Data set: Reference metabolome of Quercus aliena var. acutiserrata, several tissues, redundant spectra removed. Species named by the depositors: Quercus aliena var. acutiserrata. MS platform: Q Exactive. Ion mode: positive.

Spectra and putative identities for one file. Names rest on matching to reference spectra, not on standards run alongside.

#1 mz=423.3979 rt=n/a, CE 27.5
95.086:100[C7H11+] 109.101:70[C8H13+] 81.071:65[C6H9+] 159.117:61[C12H15+] 121.101:56[C9H13+] 107.086:51[C8H11+] 119.086:51[C9H11+] 189.164:47[C14H21+] 423.403:44[C31H51+ precursor] 123.117:42[C9H15+] 187.148:41[C14H19+] 93.070:39[C7H9+] 145.101:38[C11H13+] 203.179:38[C15H23+]
-> Ion formula C31H51+; adduct and structure open.

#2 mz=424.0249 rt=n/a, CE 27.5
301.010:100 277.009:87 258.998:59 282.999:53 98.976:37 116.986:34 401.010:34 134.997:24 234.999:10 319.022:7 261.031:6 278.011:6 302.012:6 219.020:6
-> No confident match or formula.

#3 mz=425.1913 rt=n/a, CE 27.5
425.191:100[C20H29N2O8+ precursor] 147.091:61[C9H11N2+] 365.170:16[C18H25N2O6+ (C2H4O2 lost)] 363.191:9[C19H27N2O5+ (CH2O3 lost)] 281.149:8[C14H21N2O4+] 99.044:6[C5H7O2+] 323.159:6 189.102:5[C11H13N2O+] 69.034:4[C4H5O+] 127.039:3[C6H7O3+] 71.050:2 81.034:2 85.029:2 117.055:2
-> Ion C20H29N2O8+, likely [M+H]+ of C20H28N2O8; structure open.

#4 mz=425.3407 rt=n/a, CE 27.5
425.341:100[C29H45O2+ precursor] 201.163:83[C15H21+] 107.086:67[C8H11+] 119.086:64[C9H11+] 95.086:58[C7H11+] 105.070:50[C8H9+] 121.101:50[C9H13+] 147.117:49[C11H15+] 187.148:48[C14H19+] 145.101:47[C11H13+] 133.101:47[C10H13+] 93.070:40[C7H9+] 205.158:38[C14H21O+] 109.101:37[C8H13+]
-> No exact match. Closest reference: Asiatic Acid, CC1CCC2(C(=O)O)CCC3(C)C(=CCC4C5(C)CC(O)C(O)C(C)(CO)C5CCC43C)C2C1C ([M+H-H2O]+ 471.3469), shifted by -46.0055 (-CH2O2). Ion formula C29H45O2+. The formula is firmer than the structure.

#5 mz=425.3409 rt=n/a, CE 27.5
425.341:100[C29H45O2+ precursor] 175.148:87[C13H19+] 119.086:77[C9H11+] 133.101:68[C10H13+] 95.086:67[C7H11+] 107.086:56[C8H11+] 177.164:55[C13H21+] 121.101:48[C9H13+] 189.164:48[C14H21+] 81.070:45[C6H9+] 187.148:45[C14H19+] 163.148:41[C12H19+] 109.101:41[C8H13+] 149.132:41[C11H17+]
-> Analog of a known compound (CC(=CCCC(C)C1CCC2(C)C3=CCC4C(C)(C)C(=O)CCC4(C)C3CCC12C)C(=O)O); mass difference -30.0106, -CH2O. That gives C29H44O2 ([M+H]+). Treat the relationship as a lead only.

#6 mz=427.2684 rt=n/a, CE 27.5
427.269:100[C23H39O7+ precursor] 81.034:100[C5H5O+] 193.122:95[C12H17O2+] 55.055:85[C4H7+] 211.133:77[C12H19O3+] 79.055:60[C6H7+] 81.070:58[C6H9+] 97.102:57[C7H13+] 409.258:57[C23H37O6+ (H2O lost)] 83.086:53[C6H11+] 267.159:50[C15H23O4+] 217.143:40[C11H21O4+] 125.096:40[C8H13O+] 67.055:39[C5H7+]
-> Ion formula C23H39O7+; adduct and structure open.

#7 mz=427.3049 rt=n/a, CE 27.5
81.070:100[C6H9+] 93.070:85[C7H9+] 95.086:79[C7H11+] 409.272:70 391.286:70[C24H39O4+ (2 H2O lost)] 67.055:64[C5H7+] 107.086:62[C8H11+] 119.086:58[C9H11+] 79.055:57[C6H7+] 145.101:57[C11H13+] 105.070:56[C8H9+] 121.101:54[C9H13+] 131.085:49[C10H11+] 133.101:47[C10H13+]
-> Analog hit: Lagochilin | CC1CCC2C(C)(CO)C(O)CCC2(C)C12CCC(CO)(CCO)O2 | [M+H]+ | delta +70.0419 | +C4H6O. So [M+H]+ of C24H42O6. The link is tentative.

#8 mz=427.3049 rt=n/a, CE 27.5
81.070:100[C6H9+] 93.070:97[C7H9+] 95.086:92[C7H11+] 67.055:80[C5H7+] 391.284:79[C24H39O4+ (2 H2O lost)] 107.086:71[C8H11+] 105.070:64[C8H9+] 121.101:58[C9H13+] 119.086:56[C9H11+] 79.055:56[C6H7+] 91.055:52[C7H7+] 355.263:46[C24H35O2+ (H8O4 lost)] 145.101:42[C11H13+] 133.101:39[C10H13+]
-> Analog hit: Lagochilin | CC1CCC2C(C)(CO)C(O)CCC2(C)C12CCC(CO)(CCO)O2 | [M+H]+ | delta +70.0419 | +C4H6O. Formula C24H42O6, [M+H]+. The formula is firmer than the structure.

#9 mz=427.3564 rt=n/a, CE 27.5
175.148:100[C13H19+] 193.158:74[C13H21O+] 133.101:59[C10H13+] 119.086:43[C9H11+] 409.346:38[C29H45O+ (H2O lost)] 121.101:36[C9H13+] 135.117:36[C10H15+] 107.086:35[C8H11+] 147.117:29[C11H15+] 427.359:29[C29H47O2+ precursor] 187.148:25[C14H19+] 173.132:24[C13H17+] 95.086:22[C7H11+] 93.070:22[C7H9+]
-> Ion formula C29H47O2+; adduct and structure open.

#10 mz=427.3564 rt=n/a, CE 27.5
95.086:100[C7H11+] 81.070:72[C6H9+] 427.362:67[C29H47O2+ precursor] 137.132:55[C10H17+] 109.101:45[C8H13+] 409.348:42[C29H45O+ (H2O lost)] 107.086:36[C8H11+] 123.117:32[C9H15+] 121.101:30[C9H13+] 119.086:29[C9H11+] 93.070:28[C7H9+] 135.117:28[C10H15+] 67.055:26[C5H7+] 209.153:25
-> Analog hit: Allobetulin | CC1(C)CCC23CCC4(C)C(CCC5C6(C)CCC(O)C(C)(C)C6CCC54C)C2C1OC3 | [M+H]+ | delta -16.0313 | -CH4. Ion C29H47O2+, neutral C29H46O2. The scaffold is a hypothesis.

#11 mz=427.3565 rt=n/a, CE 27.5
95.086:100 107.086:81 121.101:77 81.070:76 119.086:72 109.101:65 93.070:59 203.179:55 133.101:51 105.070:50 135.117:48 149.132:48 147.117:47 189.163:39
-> Not annotated.

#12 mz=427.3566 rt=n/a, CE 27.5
95.086:100[C7H11+] 81.070:73[C6H9+] 137.132:63[C10H17+] 427.358:34[C29H47O2+ precursor] 109.101:32[C8H13+] 107.086:28[C8H11+] 135.117:24[C10H15+] 123.117:24[C9H15+] 67.055:22[C5H7+] 93.070:21[C7H9+] 121.101:20[C9H13+] 119.086:14[C9H11+] 133.101:13[C10H13+] 69.071:13[C5H9+]
-> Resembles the [M+H-H2O]+ spectrum of Betulinic Acid (C=C(C)C1CCC2(C(=O)O)CCC3(C)C(CCC4C5(C)CCC(O)C(C)(C)C5CCC43C)C12, m/z 439.3571); the precursor differs by -C. That gives C29H47O2+. The link is tentative.

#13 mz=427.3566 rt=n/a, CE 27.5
427.360:100[C29H47O2+ precursor] 95.086:67[C7H11+] 107.086:54[C8H11+] 121.101:44[C9H13+] 109.101:40[C8H13+] 81.070:40[C6H9+] 119.086:38[C9H11+] 105.070:37[C8H9+] 133.101:37[C10H13+] 135.117:37[C10H15+] 409.352:35 93.070:35[C7H9+] 191.179:34 147.117:31[C11H15+]
-> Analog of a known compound (CC(=CCCC(C)C1CCC2(C)C3=CCC4C(C)(C)C(=O)CCC4(C)C3CCC12C)C(=O)O); mass difference -27.9949, -CO. Formula C29H46O2, [M+H]+.

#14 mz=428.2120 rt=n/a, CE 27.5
145.086:100[C7H13O3+] 71.050:32[C4H7O+] 131.070:22[C6H11O3+] 127.075:19[C7H11O2+] 191.091:17[C8H15O5+] 113.060:7[C6H9O2+] 335.134:7[C14H23O9+ (C3H11NO2 lost)] 57.034:5[C3H5O+] 69.034:5[C4H5O+] 85.065:5[C5H9O+] 85.029:5[C4H5O2+] 127.039:5[C6H7O3+] 81.034:4 97.029:4
-> Ion C17H34NO11+, likely [M+NH4]+ of C17H30O11; structure open.

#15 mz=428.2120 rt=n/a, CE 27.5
145.086:100[C7H13O3+] 71.050:36[C4H7O+] 191.091:20[C8H15O5+] 127.075:18[C7H11O2+] 131.070:12[C6H11O3+] 335.134:8[C14H23O9+ (C3H11NO2 lost)] 85.065:5[C5H9O+] 113.060:5[C6H9O2+] 97.029:4[C5H5O2+] 127.039:4 375.164:4 173.081:4 317.122:3 85.029:3
-> Ion C17H34NO11+, likely [M+NH4]+ of C17H30O11; structure open.

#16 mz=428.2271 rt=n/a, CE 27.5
149.096:100[C10H13O+] 428.229:95[C21H34NO8+ precursor] 266.175:55[C15H24NO3+] 410.217:44[C21H32NO7+ (H2O lost)] 248.164:42[C15H22NO2+] 85.029:41[C4H5O2+] 204.086:40[C8H14NO5+] 230.154:33[C15H20NO+] 189.127:31[C13H17O+] 69.034:24[C4H5O+] 121.101:24[C9H13+] 126.055:22[C6H8NO2+] 108.081:22[C7H10N+] 105.070:22[C8H9+]
-> Ion formula C21H34NO8+; adduct and structure open.

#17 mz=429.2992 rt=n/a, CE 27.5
429.300:100[C27H41O4+ precursor] 411.289:66[C27H39O3+ (H2O lost)] 119.086:56[C9H11+] 175.148:51[C13H19+] 133.101:46[C10H13+] 95.086:46[C7H11+] 107.086:44[C8H11+] 93.070:38[C7H9+] 81.070:34[C6H9+] 121.101:31[C9H13+] 273.221:30 105.070:30[C8H9+] 159.117:28[C12H15+] 109.101:26[C8H13+]
-> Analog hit: Asiatic Acid | CC1CCC2(C(=O)O)CCC3(C)C(=CCC4C5(C)CC(O)C(O)C(C)(CO)C5CCC43C)C2C1C | [M+H-H2O]+ | delta -42.0470 | -C3H6. Ion formula C27H41O4+. The scaffold is a hypothesis.

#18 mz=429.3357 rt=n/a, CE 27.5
107.086:100[C8H11+] 95.086:86[C7H11+] 429.335:84[C28H45O3+ precursor] 81.070:72[C6H9+] 109.101:64[C8H13+] 93.070:60[C7H9+] 69.071:53[C5H9+] 121.101:48[C9H13+] 135.117:42[C10H15+] 55.055:42[C4H7+] 123.117:37[C9H15+] 67.055:35[C5H7+] 149.132:35[C11H17+] 83.086:35[C6H11+]
-> Tentative: Ergosterol peroxide (C28H44O3, [M+H]+), C1CC2C3(C=CC4(CC(O)CCC24C)OO3)C2CCC(C(C)C=CC(C)C(C)C)C12C, or a close isomer.

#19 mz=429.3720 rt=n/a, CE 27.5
165.091:100[C10H13O2+] 429.372:68[C29H49O2+ precursor] 163.111:20[C11H15O+] 57.071:17[C4H9+] 149.096:14[C10H13O+] 71.086:14[C5H11+] 177.091:10[C11H13O2+] 205.122:10[C13H17O2+] 191.106:10[C12H15O2+] 137.096:10[C9H13O+] 81.070:8[C6H9+] 95.086:6[C7H11+] 219.138:6[C14H19O2+] 85.102:6[C6H13+]
-> Ion formula C29H49O2+; adduct and structure open. Class: Prenol lipids.
Candidates, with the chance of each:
- 0.12 Cc1c(C)c2c(c(C)c1O)C=CC(C)(CCCC(C)CCCC(C)CCCC(C)C)O2 as [M+H]+
- 0.09 Tocopherylquinone, CC1=C(C)C(=O)C(CCC(C)(O)CCCC(C)CCCC(C)CCCC(C)C)=C(C)C1=O as [M+H-H2O]+
- 0.04 Cc1c(C)c2c(c(C)c1O)CCC(C)(CCCC(C)CCCC(C)CCCC(C)(C)O)O2 as [M+H-H2O]+
- 0.03 13-hydroxy-alpha-tocopherol, Cc1c(C)c2c(c(C)c1O)CCC(C)(CCCC(C)CCCC(C)CCCC(C)CO)O2 as [M+H-H2O]+
- 0.72 not listed

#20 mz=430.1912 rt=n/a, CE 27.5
129.055:100[C6H9O3+] 59.050:50[C3H7O+] 147.065:23[C6H11O4+] 101.060:17[C5H9O2+] 115.039:15[C5H7O3+] 291.107:12 85.029:9[C4H5O2+] 69.034:7[C4H5O+] 127.039:7[C6H7O3+] 70.066:7 97.029:7[C5H5O2+] 131.070:7[C6H11O3+] 273.096:6 377.143:5[C16H25O10+ (2 H2O + NH3 lost)]
-> Ion C16H32NO12+, likely [M+NH4]+ of C16H28O12; structure open.

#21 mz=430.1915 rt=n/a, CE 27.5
129.055:100[C6H9O3+] 117.055:75[C5H9O3+] 59.050:51[C3H7O+] 85.029:28[C4H5O2+] 147.065:21[C6H11O4+] 163.060:20[C6H11O5+] 145.049:15[C6H9O4+] 101.060:14[C5H9O2+] 291.107:13 127.039:12[C6H7O3+] 97.029:11[C5H5O2+] 69.034:10[C4H5O+] 115.039:9[C5H7O3+] 377.144:8[C16H25O10+ (2 H2O + NH3 lost)]
-> Ion C16H32NO12+, likely [M+NH4]+ of C16H28O12; structure open.

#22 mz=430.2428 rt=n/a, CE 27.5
119.107:100[C6H15O2+] 207.138:82[C13H19O2+] 95.086:55[C7H11+] 108.081:54[C7H10N+] 85.029:39[C4H5O2+] 176.106:27[C11H14NO+] 123.081:25[C8H11O+] 69.034:22[C4H5O+] 63.045:21[C2H7O2+] 57.071:20[C4H9+] 97.029:20[C5H5O2+] 223.059:20 250.180:19[C15H24NO2+] 149.096:18[C10H13O+]
-> Ion formula C21H36NO8+; adduct and structure open.

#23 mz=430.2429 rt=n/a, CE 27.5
250.180:100[C15H24NO2+] 268.190:97[C15H26NO3+] 430.245:92[C21H36NO8+ precursor] 85.029:59[C4H5O2+] 189.127:46[C13H17O+] 204.087:42[C8H14NO5+] 69.034:39[C4H5O+] 412.234:36[C21H34NO7+ (H2O lost)] 107.086:30[C8H11+] 93.070:29[C7H9+] 105.070:27[C8H9+] 207.139:24[C13H19O2+] 137.060:24[C8H9O2+] 123.081:22[C8H11O+]
-> Ion formula C21H36NO8+; adduct and structure open.

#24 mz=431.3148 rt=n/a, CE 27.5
413.304:100[C27H41O3+ (H2O lost)] 147.117:71[C11H15+] 205.158:70[C14H21O+] 119.086:52[C9H11+] 395.294:47[C27H39O2+ (2 H2O lost)] 107.086:45[C8H11+] 105.070:36[C8H9+] 163.111:35[C11H15O+] 121.101:31[C9H13+] 193.122:31[C12H17O2+] 431.315:29[C27H43O4+ precursor] 95.086:28[C7H11+] 133.101:27[C10H13+] 145.101:27[C11H13+]
-> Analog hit: ChenoDeoxyCholic acid | CC(CCC(=O)O)C1CCC2C3C(O)CC4CC(O)CCC4(C)C3CCC12C | [M+H-H2O]+ | delta +56.0262 | +C3H4O. That gives C27H43O4+. The formula is firmer than the structure.

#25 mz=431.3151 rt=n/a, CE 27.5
413.304:100[C27H41O3+ (H2O lost)] 189.164:64[C14H21+] 431.315:51[C27H43O4+ precursor] 163.112:42[C11H15O+] 119.086:40[C9H11+] 95.086:25[C7H11+] 107.086:24[C8H11+] 147.117:22[C11H15+] 133.101:21[C10H13+] 145.101:21[C11H13+] 395.293:20 81.070:20[C6H9+] 121.101:18[C9H13+] 93.070:18[C7H9+]
-> Level 3: related to the [M+H-H2O]+ ion of Deoxycholic acid, CC(CCC(=O)O)C1CCC2C3CCC4CC(O)CCC4(C)C3CC(O)C12C, with +C3H4O (+56.0262 Da). Ion formula C27H43O4+. Treat the relationship as a lead only.

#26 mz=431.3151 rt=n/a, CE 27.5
413.304:100[C27H41O3+ (H2O lost)] 431.316:68[C27H43O4+ precursor] 189.164:65[C14H21+] 119.086:43[C9H11+] 163.112:42[C11H15O+] 107.086:36[C8H11+] 145.101:34[C11H13+] 95.086:31[C7H11+] 147.117:29[C11H15+] 105.070:24[C8H9+] 395.294:24[C27H39O2+ (2 H2O lost)] 121.101:22[C9H13+] 81.071:22[C6H9+] 133.101:21[C10H13+]
-> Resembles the [M+H-H2O]+ spectrum of Deoxycholic acid (CC(CCC(=O)O)C1CCC2C3CCC4CC(O)CCC4(C)C3CC(O)C12C, m/z 375.2894); the precursor differs by +C3H4O. That gives C27H43O4+. Treat the relationship as a lead only.

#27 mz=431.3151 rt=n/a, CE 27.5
175.148:100[C13H19+] 431.315:82[C27H43O4+ precursor] 119.086:33[C9H11+] 95.086:31[C7H11+] 107.086:30[C8H11+] 413.306:29[C27H41O3+ (H2O lost)] 395.294:26[C27H39O2+ (2 H2O lost)] 133.101:25[C10H13+] 81.070:24[C6H9+] 105.070:22[C8H9+] 135.117:21[C10H15+] 121.101:20[C9H13+] 93.070:16[C7H9+] 159.117:15[C12H15+]
-> Level 3: related to the [M+H-H2O]+ ion of ChenoDeoxyCholic acid, CC(CCC(=O)O)C1CCC2C3C(O)CC4CC(O)CCC4(C)C3CCC12C, with +C3H4O (+56.0262 Da). That gives C27H43O4+. The formula is firmer than the structure.

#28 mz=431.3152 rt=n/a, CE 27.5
431.315:100[C27H43O4+ precursor] 135.117:21[C10H15+] 107.086:15[C8H11+] 413.305:14 95.086:14[C7H11+] 159.117:13[C12H15+] 177.127:12[C12H17O+] 163.112:11[C11H15O+] 119.086:11[C9H11+] 395.295:10 109.101:10[C8H13+] 93.070:10[C7H9+] 189.127:10[C13H17O+] 133.101:9[C10H13+]
-> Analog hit: Obeticholic acid | CCC1C(O)C2C3CCC(C(C)CCC(=O)O)C3(C)CCC2C2(C)CCC(O)CC12 | [M+H-H2O]+ | delta +27.9949 | +CO. Ion formula C27H43O4+. The scaffold is a hypothesis.

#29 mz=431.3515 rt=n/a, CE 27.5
167.070:100[C9H11O3+] 431.352:49[C28H47O3+ precursor] 151.075:48[C9H11O2+] 57.071:27[C4H9+] 71.086:21[C5H11+] 137.060:19[C8H9O2+] 207.102:15[C12H15O3+] 81.070:15[C6H9+] 165.090:14[C10H13O2+] 69.070:12[C5H9+] 165.055:12[C9H9O3+] 95.086:11[C7H11+] 85.102:11[C6H13+] 189.090:11[C12H13O2+]
-> Ion formula C28H47O3+; adduct and structure open.

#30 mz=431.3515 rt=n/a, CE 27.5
167.070:100[C9H11O3+] 431.351:63[C28H47O3+ precursor] 151.075:34[C9H11O2+] 57.071:26[C4H9+] 137.059:20[C8H9O2+] 71.086:20[C5H11+] 207.102:19[C12H15O3+] 81.070:15[C6H9+] 95.086:14[C7H11+] 165.054:12[C9H9O3+] 69.070:11[C5H9+] 193.086:11[C11H13O3+] 85.102:10[C6H13+] 83.086:10[C6H11+]
-> Ion formula C28H47O3+; adduct and structure open.
